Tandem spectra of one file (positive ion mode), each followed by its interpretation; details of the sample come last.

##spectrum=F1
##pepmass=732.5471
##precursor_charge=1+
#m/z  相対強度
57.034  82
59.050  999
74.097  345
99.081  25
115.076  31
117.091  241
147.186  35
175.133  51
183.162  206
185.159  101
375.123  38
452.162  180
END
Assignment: The ion is C36H78NO13+. Class: Organooxygen compounds. Confidence 0.96. Observed at 560 s.
Fragment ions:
57.034 C3H5O+
59.050 C3H7O+
117.091 C6H13O2+
175.133 C9H19O3+

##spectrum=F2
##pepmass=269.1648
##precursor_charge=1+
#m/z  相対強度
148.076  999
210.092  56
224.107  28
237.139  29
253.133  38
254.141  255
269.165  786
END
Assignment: Level 2: Michler`s ketone | C17H20N2O | [M+H]+ | c1cc(N(C)C)ccc1C(=O)c1ccc(N(C)C)cc1. Observed at 561 s.
Fragment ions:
148.076 C9H10NO+
210.092 C14H12NO+ (loss of C3H9N)
224.107 C15H14NO+ (loss of C2H7N)
253.133 C16H17N2O+ (loss of CH4)
254.141 C16H18N2O+•
269.165 C17H21N2O+ (precursor)

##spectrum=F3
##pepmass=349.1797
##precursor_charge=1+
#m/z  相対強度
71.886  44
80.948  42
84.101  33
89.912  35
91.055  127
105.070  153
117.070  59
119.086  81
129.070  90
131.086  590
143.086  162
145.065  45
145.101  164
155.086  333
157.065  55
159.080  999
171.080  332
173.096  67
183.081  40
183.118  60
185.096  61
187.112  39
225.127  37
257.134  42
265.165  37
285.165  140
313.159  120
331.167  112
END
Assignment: The ion is C23H25O3+. Confidence 1.00. Observed at 562 s.
Fragment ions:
91.055 C7H7+
105.070 C8H9+
117.070 C9H9+
119.086 C9H11+
129.070 C10H9+
131.086 C10H11+
143.086 C11H11+
145.065 C10H9O+
145.101 C11H13+
155.086 C12H11+
157.065 C11H9O+
159.080 C11H11O+
171.080 C12H11O+
173.096 C12H13O+
183.081 C13H11O+
183.118 C14H15+
185.096 C13H13O+
257.134 C20H17+ (loss of C3H8O3)
285.165 C22H21+ (loss of CH2O2 + H2O)

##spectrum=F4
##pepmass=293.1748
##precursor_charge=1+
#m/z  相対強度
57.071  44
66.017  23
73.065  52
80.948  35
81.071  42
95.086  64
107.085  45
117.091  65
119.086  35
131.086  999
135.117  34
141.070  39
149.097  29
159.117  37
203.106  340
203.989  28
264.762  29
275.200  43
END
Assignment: Ion C17H25O4+, likely [M+H]+ of C17H24O4; structure open. Confidence 0.91. Observed at 566 s.
Fragment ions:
57.071 C4H9+
73.065 C4H9O+
81.071 C6H9+
95.086 C7H11+
107.085 C8H11+
117.091 C6H13O2+
131.086 C10H11+
203.106 C13H15O2+ (loss of C4H10O2)

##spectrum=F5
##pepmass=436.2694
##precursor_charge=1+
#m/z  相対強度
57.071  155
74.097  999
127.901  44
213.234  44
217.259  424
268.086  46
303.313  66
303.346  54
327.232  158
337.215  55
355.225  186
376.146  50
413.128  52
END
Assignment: Not annotated. Observed at 566 s.

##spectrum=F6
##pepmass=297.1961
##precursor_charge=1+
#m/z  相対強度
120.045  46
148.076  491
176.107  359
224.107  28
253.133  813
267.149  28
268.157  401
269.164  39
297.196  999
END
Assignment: Ion C19H25N2O+, likely [M+H]+ of C19H24N2O; structure open. Class: Benzene and substituted derivatives. Confidence 0.99. Observed at 566 s.
Structure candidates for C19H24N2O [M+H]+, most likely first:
[4-(diethylamino)phenyl]-[4-(ethylamino)phenyl]methanone, CCNc1ccc(C(=O)c2ccc(N(CC)CC)cc2)cc1 (0.30)
something else (0.70)
Fragment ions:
120.045 C7H6NO+
148.076 C9H10NO+
176.107 C11H14NO+
253.133 C16H17N2O+ (loss of C3H8)
268.157 C17H20N2O+•
297.196 C19H25N2O+ (precursor)

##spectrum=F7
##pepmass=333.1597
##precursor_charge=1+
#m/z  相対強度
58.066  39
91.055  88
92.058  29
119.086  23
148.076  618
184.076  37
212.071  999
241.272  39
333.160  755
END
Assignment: The ion is C21H21N2O2+. Confidence 0.96. Observed at 566 s.
Fragment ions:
91.055 C7H7+
148.076 C9H10NO+
212.071 C13H10NO2+
333.160 C21H21N2O2+ (precursor)

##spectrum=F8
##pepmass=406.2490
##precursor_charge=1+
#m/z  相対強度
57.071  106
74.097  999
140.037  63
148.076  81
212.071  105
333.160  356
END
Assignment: Best ion formula, uncertain: C25H32N3O2+. Confidence 0.59. Observed at 567 s.
Fragment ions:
57.071 C4H9+
74.097 C4H12N+
148.076 C9H10NO+
212.071 C13H10NO2+
333.160 C21H21N2O2+ (loss of C4H11N)

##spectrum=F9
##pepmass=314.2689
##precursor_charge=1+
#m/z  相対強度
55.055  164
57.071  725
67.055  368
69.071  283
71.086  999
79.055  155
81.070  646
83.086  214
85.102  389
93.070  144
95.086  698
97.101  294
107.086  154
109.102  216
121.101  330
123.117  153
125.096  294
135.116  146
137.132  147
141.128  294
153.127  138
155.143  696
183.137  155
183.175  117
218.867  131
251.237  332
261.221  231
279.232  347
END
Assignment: The ion is C18H36NO3+. Confidence 1.00. Observed at 567 s.
Fragment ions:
55.055 C4H7+
57.071 C4H9+
67.055 C5H7+
69.071 C5H9+
71.086 C5H11+
79.055 C6H7+
81.070 C6H9+
83.086 C6H11+
85.102 C6H13+
93.070 C7H9+
95.086 C7H11+
97.101 C7H13+
107.086 C8H11+
109.102 C8H13+
121.101 C9H13+
123.117 C9H15+
125.096 C8H13O+
135.116 C10H15+
137.132 C10H17+
141.128 C9H17O+
153.127 C10H17O+
155.143 C10H19O+
183.175 C12H23O+
251.237 C17H31O+ (loss of CH5NO2)
261.221 C18H29O+ (loss of 2 H2O + NH3)

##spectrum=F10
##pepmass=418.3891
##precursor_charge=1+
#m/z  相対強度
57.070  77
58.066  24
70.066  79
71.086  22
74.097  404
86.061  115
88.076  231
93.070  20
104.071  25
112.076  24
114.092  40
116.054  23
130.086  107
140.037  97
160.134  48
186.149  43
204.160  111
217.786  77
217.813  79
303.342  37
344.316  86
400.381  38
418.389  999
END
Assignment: Best ion formula, uncertain: C24H52NO4+. Confidence 0.55. Observed at 570 s.
Fragment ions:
57.070 C4H9+
58.066 C3H8N+
70.066 C4H8N+
71.086 C5H11+
74.097 C4H12N+
86.061 C4H8NO+
88.076 C4H10NO+
93.070 C7H9+
104.071 C4H10NO2+
112.076 C6H10NO+
114.092 C6H12NO+
130.086 C6H12NO2+
160.134 C8H18NO2+
186.149 C10H20NO2+
204.160 C10H22NO3+
344.316 C20H42NO3+ (loss of C4H10O)
418.389 C24H52NO4+ (precursor)

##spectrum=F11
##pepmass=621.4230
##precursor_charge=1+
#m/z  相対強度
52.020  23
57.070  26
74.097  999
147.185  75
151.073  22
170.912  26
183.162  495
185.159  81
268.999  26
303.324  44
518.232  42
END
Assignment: No confident match or formula. Observed at 576 s.

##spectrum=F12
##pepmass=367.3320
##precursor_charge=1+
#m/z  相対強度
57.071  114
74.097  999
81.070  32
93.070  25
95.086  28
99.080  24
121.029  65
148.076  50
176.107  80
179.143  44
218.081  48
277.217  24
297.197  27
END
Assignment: The ion is C22H43N2O2+. Confidence 0.99. Observed at 576 s.
Fragment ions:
57.071 C4H9+
74.097 C4H12N+
121.029 C7H5O2+
148.076 C9H10NO+
176.107 C11H14NO+
179.143 C12H19O+

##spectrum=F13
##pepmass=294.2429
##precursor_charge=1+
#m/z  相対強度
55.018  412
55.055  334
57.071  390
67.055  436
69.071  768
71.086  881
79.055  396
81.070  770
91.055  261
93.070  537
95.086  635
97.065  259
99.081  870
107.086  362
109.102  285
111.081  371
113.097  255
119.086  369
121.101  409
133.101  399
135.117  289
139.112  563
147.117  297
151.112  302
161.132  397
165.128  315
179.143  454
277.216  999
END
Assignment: The ion is C18H32NO2+. Confidence 0.99. Observed at 577 s.
Fragment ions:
55.018 C3H3O+
55.055 C4H7+
57.071 C4H9+
67.055 C5H7+
69.071 C5H9+
71.086 C5H11+
79.055 C6H7+
81.070 C6H9+
91.055 C7H7+
93.070 C7H9+
95.086 C7H11+
97.065 C6H9O+
99.081 C6H11O+
107.086 C8H11+
109.102 C8H13+
111.081 C7H11O+
113.097 C7H13O+
119.086 C9H11+
121.101 C9H13+
133.101 C10H13+
135.117 C10H15+
139.112 C9H15O+
147.117 C11H15+
151.112 C10H15O+
161.132 C12H17+
165.128 C11H17O+
179.143 C12H19O+
277.216 C18H29O2+ (loss of NH3)

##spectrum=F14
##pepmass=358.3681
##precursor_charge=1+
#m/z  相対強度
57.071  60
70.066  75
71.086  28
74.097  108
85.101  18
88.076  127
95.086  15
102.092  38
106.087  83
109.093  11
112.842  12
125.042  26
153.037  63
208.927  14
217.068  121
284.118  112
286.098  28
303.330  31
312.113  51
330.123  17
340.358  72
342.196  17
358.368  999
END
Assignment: The ion is C22H48NO2+. Confidence 0.91. Observed at 578 s.
Structure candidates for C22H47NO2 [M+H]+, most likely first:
Stearyldiethanolamine, CCCCCCCCCCCCCCCCCCN(CCO)CCO (0.11)
something else (0.89)
Fragment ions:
57.071 C4H9+
70.066 C4H8N+
71.086 C5H11+
74.097 C4H12N+
85.101 C6H13+
88.076 C4H10NO+
95.086 C7H11+
102.092 C5H12NO+
106.087 C4H12NO2+
340.358 C22H46NO+ (loss of H2O)
358.368 C22H48NO2+ (precursor)

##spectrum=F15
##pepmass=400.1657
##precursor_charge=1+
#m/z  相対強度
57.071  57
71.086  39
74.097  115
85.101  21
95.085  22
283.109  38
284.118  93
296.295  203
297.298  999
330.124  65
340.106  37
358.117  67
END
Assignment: Unassigned. Observed at 579 s.

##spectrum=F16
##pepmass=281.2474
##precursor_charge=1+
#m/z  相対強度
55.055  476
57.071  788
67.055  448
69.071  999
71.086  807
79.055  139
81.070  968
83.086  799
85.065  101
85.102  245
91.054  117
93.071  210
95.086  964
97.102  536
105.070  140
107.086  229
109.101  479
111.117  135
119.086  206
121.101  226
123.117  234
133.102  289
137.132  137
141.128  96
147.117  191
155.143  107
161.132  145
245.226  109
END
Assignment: The ion is C18H33O2+. Confidence 1.00. Observed at 580 s.
Structure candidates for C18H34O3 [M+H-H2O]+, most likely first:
10-Oxooctadecanoic acid, CCCCCCCCC(=O)CCCCCCCCC(=O)O (0.30)
FA 18:1+1O, CCCCCCCCC1OC1CCCCCCCC(=O)O (0.03)
something else (0.67)
Fragment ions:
55.055 C4H7+
57.071 C4H9+
67.055 C5H7+
69.071 C5H9+
71.086 C5H11+
79.055 C6H7+
81.070 C6H9+
83.086 C6H11+
85.065 C5H9O+
85.102 C6H13+
91.054 C7H7+
93.071 C7H9+
95.086 C7H11+
97.102 C7H13+
105.070 C8H9+
107.086 C8H11+
109.101 C8H13+
111.117 C8H15+
119.086 C9H11+
121.101 C9H13+
123.117 C9H15+
133.102 C10H13+
137.132 C10H17+
141.128 C9H17O+
147.117 C11H15+
155.143 C10H19O+
245.226 C18H29+ (loss of 2 H2O)

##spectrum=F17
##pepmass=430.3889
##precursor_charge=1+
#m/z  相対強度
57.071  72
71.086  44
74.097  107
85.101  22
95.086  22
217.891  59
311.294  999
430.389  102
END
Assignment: The ion is C25H52NO4+. Confidence 0.93. Observed at 583 s.
Structure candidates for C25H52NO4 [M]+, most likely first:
bis(2-hydroxyethyl)-methyl-(2-octadecanoyloxyethyl)azanium, CCCCCCCCCCCCCCCCCC(=O)OCC[N+](C)(CCO)CCO (0.36)
something else (0.64)
Fragment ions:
57.071 C4H9+
71.086 C5H11+
74.097 C4H12N+
311.294 C20H39O2+
430.389 C25H52NO4+ (precursor)

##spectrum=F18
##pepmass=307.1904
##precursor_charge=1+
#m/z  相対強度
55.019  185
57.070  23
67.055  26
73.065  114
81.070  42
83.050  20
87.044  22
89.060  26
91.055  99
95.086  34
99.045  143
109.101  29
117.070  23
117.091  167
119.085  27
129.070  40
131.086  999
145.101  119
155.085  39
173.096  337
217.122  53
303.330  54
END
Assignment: The ion is C18H27O4+. Confidence 1.00. Observed at 586 s.
Fragment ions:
55.019 C3H3O+
73.065 C4H9O+
81.070 C6H9+
91.055 C7H7+
99.045 C5H7O2+
117.091 C6H13O2+
129.070 C10H9+
131.086 C10H11+
145.101 C11H13+
173.096 C12H13O+

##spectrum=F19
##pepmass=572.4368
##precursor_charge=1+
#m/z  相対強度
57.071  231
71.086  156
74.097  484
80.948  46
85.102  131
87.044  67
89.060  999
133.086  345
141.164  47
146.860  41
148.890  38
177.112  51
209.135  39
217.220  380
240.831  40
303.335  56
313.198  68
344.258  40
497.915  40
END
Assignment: The ion is C28H62NO10+. Class: Organooxygen compounds. Confidence 1.00. Observed at 591 s.
Fragment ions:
57.071 C4H9+
71.086 C5H11+
85.102 C6H13+
87.044 C4H7O2+
89.060 C4H9O2+
133.086 C6H13O3+
141.164 C10H21+
177.112 C8H17O4+

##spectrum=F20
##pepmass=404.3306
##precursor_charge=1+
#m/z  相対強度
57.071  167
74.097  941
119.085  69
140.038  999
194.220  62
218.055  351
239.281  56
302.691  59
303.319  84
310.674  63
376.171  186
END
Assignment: Not annotated. Observed at 593 s.

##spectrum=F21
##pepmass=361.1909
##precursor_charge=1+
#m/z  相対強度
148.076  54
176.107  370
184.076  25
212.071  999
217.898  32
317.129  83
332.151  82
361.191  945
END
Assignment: Ion C23H25N2O2+, likely [M+H]+ of C23H24N2O2; structure open. Confidence 0.87. Observed at 595 s.
Fragment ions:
148.076 C9H10NO+
176.107 C11H14NO+
212.071 C13H10NO2+
317.129 C20H17N2O2+ (loss of C3H8)
361.191 C23H25N2O2+ (precursor)

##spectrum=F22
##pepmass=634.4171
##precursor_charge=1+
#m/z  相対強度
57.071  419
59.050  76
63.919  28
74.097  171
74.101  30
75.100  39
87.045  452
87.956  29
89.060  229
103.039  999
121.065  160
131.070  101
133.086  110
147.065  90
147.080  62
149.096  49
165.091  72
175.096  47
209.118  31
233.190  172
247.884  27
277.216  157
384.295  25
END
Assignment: Ion C32H60NO11+, likely [M+NH4]+ of C32H56O11; structure open. Confidence 0.96. Observed at 601 s.
Structure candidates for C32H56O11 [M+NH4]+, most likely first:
CC(C)(C)CC(C)(C)c1ccc(OCCOCCOCCOCCOCCOCCOCCOCCOCC(=O)O)cc1 (in silico) (0.09)
CCCCCCCCc1ccccc1OCCOCCOCCOCCOCCOCCOCCOCCOCC(=O)O (0.06)
CCCCCCCCc1ccc(OCCOCCOCCOCCOCCOCCOCCOCCOCC(=O)O)cc1 (0.03)
something else (0.82)
Fragment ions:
57.071 C4H9+
59.050 C3H7O+
87.045 C4H7O2+
89.060 C4H9O2+
103.039 C4H7O3+
121.065 C8H9O+
131.070 C6H11O3+
133.086 C6H13O3+
147.065 C6H11O4+
149.096 C10H13O+
165.091 C10H13O2+
175.096 C8H15O4+
233.190 C16H25O+

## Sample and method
Source given for the study: environmental samples
Acquired on: Q Exactive
Setting: shipboard incubation experiment
Material: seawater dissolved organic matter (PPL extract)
Method: LC-MS/MS positive mode, Q Exactive
Dataset: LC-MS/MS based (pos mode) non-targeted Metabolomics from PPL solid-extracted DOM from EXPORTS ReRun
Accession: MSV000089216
